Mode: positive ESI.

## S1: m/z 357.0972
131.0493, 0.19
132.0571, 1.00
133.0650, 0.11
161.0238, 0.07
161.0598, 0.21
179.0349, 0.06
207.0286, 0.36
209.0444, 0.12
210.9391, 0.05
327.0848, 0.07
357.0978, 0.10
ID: Assigned ions: 207.0286 C10H7O5+, 161.0598 C10H9O2+. Likely formula C19H16O7 ([M+H]+, ion C19H17O7+). Estimated probability 0.97. Elutes at 231 s.

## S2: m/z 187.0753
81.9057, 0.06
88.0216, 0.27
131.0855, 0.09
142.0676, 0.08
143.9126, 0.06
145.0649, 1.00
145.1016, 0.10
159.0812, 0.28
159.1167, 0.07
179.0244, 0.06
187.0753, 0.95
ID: Fragments: 159.0812 C11H11O+, 145.0649 C10H9O+. Ion formula C12H11O2+; adduct and structure open. Estimated probability 0.99. Elutes at 196 s.

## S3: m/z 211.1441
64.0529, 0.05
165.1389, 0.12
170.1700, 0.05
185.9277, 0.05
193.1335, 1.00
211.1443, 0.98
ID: Peaks explained: 193.1335 C11H17N2O+, 165.1389 C10H17N2+. Likely formula C11H18N2O2 ([M+H]+, ion C11H19N2O2+). Estimated probability 0.91. Elutes at 119 s.

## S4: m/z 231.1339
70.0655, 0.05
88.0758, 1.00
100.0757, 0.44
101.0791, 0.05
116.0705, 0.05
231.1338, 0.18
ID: Likely formula C10H18N2O4 ([M+H]+, ion C10H19N2O4+). Class: Carboxylic acids and derivatives. Estimated probability 0.98. Elutes at 19 s.

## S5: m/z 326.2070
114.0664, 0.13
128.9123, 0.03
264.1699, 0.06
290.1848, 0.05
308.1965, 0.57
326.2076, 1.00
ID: Likely formula C16H27N3O4 ([M+H]+, ion C16H28N3O4+). Estimated probability 0.74. Elutes at 184 s.

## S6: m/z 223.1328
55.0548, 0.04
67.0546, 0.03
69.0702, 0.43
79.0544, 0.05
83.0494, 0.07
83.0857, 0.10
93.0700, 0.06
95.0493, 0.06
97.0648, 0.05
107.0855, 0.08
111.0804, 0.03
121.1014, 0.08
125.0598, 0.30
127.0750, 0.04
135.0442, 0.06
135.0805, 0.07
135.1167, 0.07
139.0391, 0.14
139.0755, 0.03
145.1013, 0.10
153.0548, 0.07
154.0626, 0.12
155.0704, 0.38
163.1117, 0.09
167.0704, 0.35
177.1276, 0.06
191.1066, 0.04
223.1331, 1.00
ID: Ion formula C13H19O3+; adduct and structure open. Estimated probability 0.99. Elutes at 221 s.

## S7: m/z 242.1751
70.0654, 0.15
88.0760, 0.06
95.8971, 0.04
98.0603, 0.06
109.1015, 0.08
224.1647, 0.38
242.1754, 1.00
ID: Fragment formulas: 224.1647 C13H22NO2+, 109.1015 C8H13+, 70.0654 C4H8N+. Ion formula C13H24NO3+; adduct and structure open. Estimated probability 1.00. Elutes at 237 s.

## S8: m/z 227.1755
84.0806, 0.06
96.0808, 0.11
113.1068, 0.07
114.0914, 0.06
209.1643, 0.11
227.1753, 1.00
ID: Ion formula C12H23N2O2+; adduct and structure open. Estimated probability 0.99. Elutes at 50 s.

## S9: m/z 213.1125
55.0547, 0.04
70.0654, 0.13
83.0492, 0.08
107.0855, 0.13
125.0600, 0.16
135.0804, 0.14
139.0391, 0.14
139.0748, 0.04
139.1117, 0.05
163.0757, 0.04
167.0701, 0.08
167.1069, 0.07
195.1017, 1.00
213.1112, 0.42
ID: Best formula C11H16O4 as [M+H]+; not identified further. Elutes at 181 s.

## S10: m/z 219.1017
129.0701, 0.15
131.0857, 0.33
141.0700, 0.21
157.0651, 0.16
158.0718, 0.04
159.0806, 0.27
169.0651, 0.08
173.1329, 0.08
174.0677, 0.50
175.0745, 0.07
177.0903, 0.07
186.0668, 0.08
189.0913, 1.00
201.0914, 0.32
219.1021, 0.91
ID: Ion formula C13H15O3+; adduct and structure open. Estimated probability 1.00. Elutes at 188 s.

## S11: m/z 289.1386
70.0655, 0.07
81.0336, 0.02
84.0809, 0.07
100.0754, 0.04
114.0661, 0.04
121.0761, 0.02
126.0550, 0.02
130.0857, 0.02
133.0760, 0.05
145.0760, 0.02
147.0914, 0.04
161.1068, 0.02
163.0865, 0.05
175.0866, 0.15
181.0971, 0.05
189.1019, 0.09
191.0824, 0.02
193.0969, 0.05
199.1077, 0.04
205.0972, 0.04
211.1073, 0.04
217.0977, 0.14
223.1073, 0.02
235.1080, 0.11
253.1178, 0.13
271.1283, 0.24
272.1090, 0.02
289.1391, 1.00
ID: Likely formula C12H20N2O6 ([M+H]+, ion C12H21N2O6+). Estimated probability 0.98. Elutes at 21 s.
Candidates for C12H20N2O6 [M+H]+, with the chance of each: 4-[6-(2,3,4-trihydroxybutyl)pyrazin-2-yl]butane-1,2,3-triol, OCC(O)C(O)Cc1cncc(CC(O)C(O)CO)n1, p=9%; 4-[5-(2,3,4-trihydroxybutyl)pyrazin-2-yl]butane-1,2,3-triol, OCC(O)C(O)Cc1cnc(CC(O)C(O)CO)cn1 (in silico), p=8%; 1-[5-(3,4-dihydroxybutyl)pyrazin-2-yl]butane-1,2,3,4-tetrol, OCC(O)CCc1cnc(C(O)C(O)C(O)CO)cn1, p=4%; none of these, p=79%

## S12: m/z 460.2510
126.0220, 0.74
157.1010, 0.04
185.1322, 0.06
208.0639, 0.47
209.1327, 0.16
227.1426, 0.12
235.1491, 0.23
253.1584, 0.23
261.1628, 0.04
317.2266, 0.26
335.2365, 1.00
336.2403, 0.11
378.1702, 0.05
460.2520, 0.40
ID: Fragment formulas: 335.2365 C24H31O+, 208.0639 C7H14NO4S+, 126.0220 C2H8NO3S+. Ion formula probably C26H38NO4S+. Estimated probability 0.52. Elutes at 210 s.

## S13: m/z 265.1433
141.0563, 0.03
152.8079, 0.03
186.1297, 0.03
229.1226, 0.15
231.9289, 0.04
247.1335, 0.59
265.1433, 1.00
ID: Likely formula C15H20O4 ([M+H]+, ion C15H21O4+). Estimated probability 0.79. Elutes at 185 s.

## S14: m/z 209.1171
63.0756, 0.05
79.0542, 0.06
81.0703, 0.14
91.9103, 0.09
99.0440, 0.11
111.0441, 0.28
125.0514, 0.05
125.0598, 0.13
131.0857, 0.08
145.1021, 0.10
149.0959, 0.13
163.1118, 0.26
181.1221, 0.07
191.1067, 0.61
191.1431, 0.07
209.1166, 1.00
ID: Main product ions: 191.1067 C12H15O2+, 111.0441 C6H7O2+. Level 3: related to the [M+H]+ ion of Terrein, CC=CC1=CC(=O)C(O)C1O, with +C4H6 (+54.0470 Da). That gives C12H16O3 ([M+H]+). Treat the relationship as a lead only. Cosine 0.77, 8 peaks. Elutes at 211 s.

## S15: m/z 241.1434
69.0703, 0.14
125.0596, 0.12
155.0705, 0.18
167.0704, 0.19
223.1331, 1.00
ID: Likely formula C13H20O4 ([M+H]+, ion C13H21O4+). Estimated probability 1.00. Elutes at 222 s.
Candidates for C13H20O4 [M+H]+, with the chance of each: COc1cc(CCCC(C)(C)O)oc(=O)c1C (in silico), p=7%; COc1cc(CCC(C)C(C)O)oc(=O)c1C (in silico), p=5%; none of these, p=88%

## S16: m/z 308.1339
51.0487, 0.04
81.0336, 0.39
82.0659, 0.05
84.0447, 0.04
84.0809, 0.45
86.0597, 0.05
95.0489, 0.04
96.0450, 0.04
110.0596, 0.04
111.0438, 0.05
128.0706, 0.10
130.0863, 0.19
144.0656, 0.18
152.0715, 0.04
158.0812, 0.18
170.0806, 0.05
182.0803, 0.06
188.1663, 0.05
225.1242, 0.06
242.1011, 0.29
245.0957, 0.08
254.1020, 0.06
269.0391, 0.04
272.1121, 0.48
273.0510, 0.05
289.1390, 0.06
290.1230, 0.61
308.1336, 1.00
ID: Main product ions: 290.1230 C12H20NO7+, 272.1121 C12H18NO6+, 84.0809 C5H10N+. Likely formula C12H21NO8 ([M+H]+, ion C12H22NO8+). Estimated probability 0.72. Elutes at 18 s.

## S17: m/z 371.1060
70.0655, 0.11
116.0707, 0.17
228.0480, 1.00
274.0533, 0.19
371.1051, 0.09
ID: Ion formula C19H19N2O4S+; adduct and structure open. Estimated probability 0.97. Elutes at 268 s.

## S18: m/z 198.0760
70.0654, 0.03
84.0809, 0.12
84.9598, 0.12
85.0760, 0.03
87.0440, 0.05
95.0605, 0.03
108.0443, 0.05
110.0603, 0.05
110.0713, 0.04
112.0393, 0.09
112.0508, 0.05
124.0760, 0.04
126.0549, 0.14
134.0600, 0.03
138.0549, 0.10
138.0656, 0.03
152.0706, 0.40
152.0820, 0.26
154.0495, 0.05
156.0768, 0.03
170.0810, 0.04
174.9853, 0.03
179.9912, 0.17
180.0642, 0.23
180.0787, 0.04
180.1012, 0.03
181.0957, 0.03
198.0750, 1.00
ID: Fragment formulas: 152.0706 C8H10NO2+, 138.0549 C7H8NO2+, 126.0549 C6H8NO2+, 84.0809 C5H10N+. Ion formula C9H12NO4+; adduct and structure open. Estimated probability 0.99. Elutes at 23 s.

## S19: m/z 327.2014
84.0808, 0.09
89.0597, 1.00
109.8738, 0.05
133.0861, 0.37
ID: Fragment formulas: 133.0861 C6H13O3+, 89.0597 C4H9O2+. heptaethylene glycol, OCCOCCOCCOCCOCCOCCOCCO; C14H30O8, [M+H]+. No standard was run. Estimated probability 0.96. Elutes at 135 s.
Candidates for C14H30O8 [M+H]+, with the chance of each: heptaethylene glycol, OCCOCCOCCOCCOCCOCCOCCO, p=96%; none of these, p=4%

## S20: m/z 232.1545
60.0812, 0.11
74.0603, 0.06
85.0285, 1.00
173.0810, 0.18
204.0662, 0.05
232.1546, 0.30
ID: [M+H]+ of CAR 4:0, C11H21NO4 (rule-based lipid annotation). Elutes at 35 s.

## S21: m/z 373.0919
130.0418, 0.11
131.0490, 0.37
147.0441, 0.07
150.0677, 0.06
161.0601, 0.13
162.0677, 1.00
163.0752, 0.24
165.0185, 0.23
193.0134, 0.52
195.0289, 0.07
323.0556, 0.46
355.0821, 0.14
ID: Assigned ions: 323.0556 C18H11O6+, 193.0134 C9H5O5+, 163.0752 C10H11O2+, 131.0490 C9H7O+. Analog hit: Cleomiscosin A | COc1cc(C2Oc3c(OC)cc4ccc(=O)oc4c3OC2CO)ccc1O | [M+H]+ | delta -14.0157 | -CH2. Likely C19H16O8, observed as [M+H]+. The formula is firmer than the structure. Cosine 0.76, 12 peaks. Elutes at 203 s.

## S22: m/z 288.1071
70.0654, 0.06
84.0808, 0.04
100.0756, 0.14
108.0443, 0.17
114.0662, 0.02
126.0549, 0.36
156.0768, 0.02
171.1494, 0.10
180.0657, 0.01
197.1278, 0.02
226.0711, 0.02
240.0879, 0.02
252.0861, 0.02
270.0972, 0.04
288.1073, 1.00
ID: Ion formula probably C12H18NO7+. This ion alone may not settle the call. Estimated probability 0.89. Elutes at 18 s.

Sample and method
Source: Mus musculus
Mass spectrometer: Q Exactive
Sample: setting: chronic disruption of rhythms; treatment: heat-killed Mycobacterium vaccae immunization (vs vehicle); time: day 62; material: feces; social defeat: SHC; strain: C57BL/6N; method: C18 reverse phase, positive mode, Q Exactive; latitude and longitude as deposited: 40.10 N, 107.25 W
Dataset: ONR Primary - Stool
Repository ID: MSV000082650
